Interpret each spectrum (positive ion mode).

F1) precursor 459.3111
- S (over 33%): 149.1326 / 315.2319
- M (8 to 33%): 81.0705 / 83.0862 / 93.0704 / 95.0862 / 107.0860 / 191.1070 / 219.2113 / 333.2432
Assigned ions: 315.2319 C21H31O2+, 149.1326 C11H17+. Ion formula C28H43O5+; adduct and structure open. Estimated probability 0.98. tR 8.3 min.

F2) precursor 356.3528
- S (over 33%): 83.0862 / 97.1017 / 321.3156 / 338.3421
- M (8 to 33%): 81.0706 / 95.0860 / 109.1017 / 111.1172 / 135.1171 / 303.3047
Ion formula C22H46NO2+; adduct and structure open. Estimated probability 1.00. tR 8.1 min.

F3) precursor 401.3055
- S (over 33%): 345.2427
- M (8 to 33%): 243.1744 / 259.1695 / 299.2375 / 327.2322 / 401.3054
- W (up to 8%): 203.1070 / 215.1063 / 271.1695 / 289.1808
Ion formula C26H41O3+; adduct and structure open. Estimated probability 0.99. tR 9.5 min.

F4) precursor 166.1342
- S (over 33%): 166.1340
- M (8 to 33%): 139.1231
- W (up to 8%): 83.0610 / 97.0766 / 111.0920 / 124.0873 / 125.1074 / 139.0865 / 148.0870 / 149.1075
Main product ions: 139.1231 C8H15N2+, 124.0873 C6H10N3+, 111.0920 C6H11N2+, 97.0766 C5H9N2+. Ion formula C9H16N3+; adduct and structure open. Estimated probability 0.94. tR 0.4 min.

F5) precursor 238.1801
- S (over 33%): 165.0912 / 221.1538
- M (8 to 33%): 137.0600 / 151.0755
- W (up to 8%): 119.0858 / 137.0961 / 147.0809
Main product ions: 221.1538 C14H21O2+, 165.0912 C10H13O2+, 151.0755 C9H11O2+. Ion formula C14H24NO2+; adduct and structure open. Estimated probability 1.00. tR 6.0 min.

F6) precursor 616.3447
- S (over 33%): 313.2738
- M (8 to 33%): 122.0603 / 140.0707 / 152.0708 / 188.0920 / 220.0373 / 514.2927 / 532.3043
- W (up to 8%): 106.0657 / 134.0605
C27H55NO12P+; most likely C27H54NO12P as [M+H]+. No structure assigned. Estimated probability 0.94. tR 5.5 min.
Ranked candidates for C27H54NO12P [M+H]+: 24% CCCCCCCCCCCCCCCC(=O)OCC(O)COP(=O)(O)OCCNCC1(O)OCC(O)C(O)C1O; 9% CCCCCCCCCCCCCCCC(=O)OC(CO)COP(=O)(O)OCCNCC1(O)OCC(O)C(O)C1O; 67% something else

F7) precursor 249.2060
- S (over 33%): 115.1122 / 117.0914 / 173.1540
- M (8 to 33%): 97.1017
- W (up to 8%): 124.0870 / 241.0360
Peaks explained: 173.1540 C10H21O2+, 117.0914 C6H13O2+, 115.1122 C7H15O+, 97.1017 C7H13+. C13H29O4+; most likely C13H28O4 as [M+H]+. No structure assigned. Estimated probability 0.99. tR 4.7 min.
Ranked candidates for C13H28O4 [M+H]+: 30% Tri(propylene glycol) butyl ether, CCCCOCC(C)OCC(C)OCC(C)O; 8% 2-[2-(2-butoxypropoxy)propoxy]propan-1-ol, CCCCOC(C)COC(C)COC(C)CO; 4% 1-[1-(2-butoxypropoxy)propan-2-yloxy]propan-2-ol, CCCCOC(C)COCC(C)OCC(C)O; 58% something else

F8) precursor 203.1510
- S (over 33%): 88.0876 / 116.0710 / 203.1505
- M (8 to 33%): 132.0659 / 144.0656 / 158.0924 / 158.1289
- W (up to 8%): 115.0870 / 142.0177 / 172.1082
Fragments: 172.1082 C7H14N3O2+, 158.1289 C7H16N3O+, 158.0924 C6H12N3O2+, 116.0710 C5H10NO2+, 115.0870 C5H11N2O+, 88.0876 C3H10N3+. C8H19N4O2+; most likely C8H18N4O2 as [M+H]+. No structure assigned. Estimated probability 0.97. tR 0.6 min.
Ranked candidates for C8H18N4O2 [M+H]+: 39% Symmetric dimethylarginine, CN=C(NC)NCCCC(N)C(=O)O; 61% something else

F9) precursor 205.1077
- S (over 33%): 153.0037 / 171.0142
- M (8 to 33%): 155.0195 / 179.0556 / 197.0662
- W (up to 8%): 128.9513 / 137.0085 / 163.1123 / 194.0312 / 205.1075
Unknown. tR 5.0 min.

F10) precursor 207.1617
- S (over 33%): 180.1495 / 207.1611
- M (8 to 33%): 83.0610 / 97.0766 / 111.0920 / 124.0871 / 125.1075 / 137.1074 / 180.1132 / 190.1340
Ion formula C11H19N4+; adduct and structure open. Another ion of the same compound would help confirm this. Estimated probability 0.91. tR 0.3 min.

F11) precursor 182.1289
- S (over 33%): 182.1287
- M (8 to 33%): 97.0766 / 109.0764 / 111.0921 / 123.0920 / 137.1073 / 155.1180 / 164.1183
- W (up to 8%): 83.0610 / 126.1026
Assigned ions: 155.1180 C8H15N2O+, 137.1073 C8H13N2+. Ion formula C9H16N3O+; adduct and structure open. Estimated probability 0.95. tR 0.3 min.

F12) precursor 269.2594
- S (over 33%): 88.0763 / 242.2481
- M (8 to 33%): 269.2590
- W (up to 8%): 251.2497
Ion C16H33N2O+; neutral C16H32N2O, RDBE 2; structure open. tR 6.8 min.

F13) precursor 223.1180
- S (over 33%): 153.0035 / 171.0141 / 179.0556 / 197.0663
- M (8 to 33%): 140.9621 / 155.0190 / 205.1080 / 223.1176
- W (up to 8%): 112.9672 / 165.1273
No confident match or formula. tR 4.9 min.

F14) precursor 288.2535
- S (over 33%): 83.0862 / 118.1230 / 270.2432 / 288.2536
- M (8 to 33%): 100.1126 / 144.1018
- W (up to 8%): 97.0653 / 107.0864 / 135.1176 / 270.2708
Main product ions: 270.2432 C16H32NO2+, 118.1230 C6H16NO+, 83.0862 C6H11+. C16H34NO3+; most likely C16H33NO3 as [M+H]+. No structure assigned. Class: Fatty Acyls. Estimated probability 1.00. tR 4.9 min.

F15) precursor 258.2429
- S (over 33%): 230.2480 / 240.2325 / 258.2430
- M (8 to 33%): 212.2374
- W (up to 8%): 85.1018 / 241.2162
C15H32NO2+; most likely C15H31NO2 as [M+H]+. No structure assigned. Estimated probability 0.94. tR 6.1 min.

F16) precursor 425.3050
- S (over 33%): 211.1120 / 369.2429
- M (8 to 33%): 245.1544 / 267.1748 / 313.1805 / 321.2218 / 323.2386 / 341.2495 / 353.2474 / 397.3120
Ion formula C28H41O3+; adduct and structure open. Estimated probability 0.94. tR 10.0 min.

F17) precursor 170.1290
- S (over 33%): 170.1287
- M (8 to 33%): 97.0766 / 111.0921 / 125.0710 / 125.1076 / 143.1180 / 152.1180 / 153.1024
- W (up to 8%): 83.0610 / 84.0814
Ion formula C8H16N3O+; adduct and structure open. Estimated probability 0.97. tR 0.3 min.

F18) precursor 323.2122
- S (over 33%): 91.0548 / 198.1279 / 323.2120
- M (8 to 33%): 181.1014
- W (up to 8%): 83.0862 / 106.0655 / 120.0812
Assigned ions: 198.1279 C14H16N+, 181.1014 C14H13+, 106.0655 C7H8N+, 91.0548 C7H7+. C21H27N2O+; most likely C21H26N2O as [M+H]+. No structure assigned. Estimated probability 0.99. tR 6.2 min.
Ranked candidates for C21H26N2O [M+H]+: 35% 3-Cyclohexyl-1,1-dibenzylurea, O=C(NC1CCCCC1)N(Cc1ccccc1)Cc1ccccc1; 65% something else

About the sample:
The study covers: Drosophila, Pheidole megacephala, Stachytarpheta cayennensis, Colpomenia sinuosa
Mass spectrometer: Q Exactive
This injection: method: C18 reverse phase, positive mode, Q Exactive
Title: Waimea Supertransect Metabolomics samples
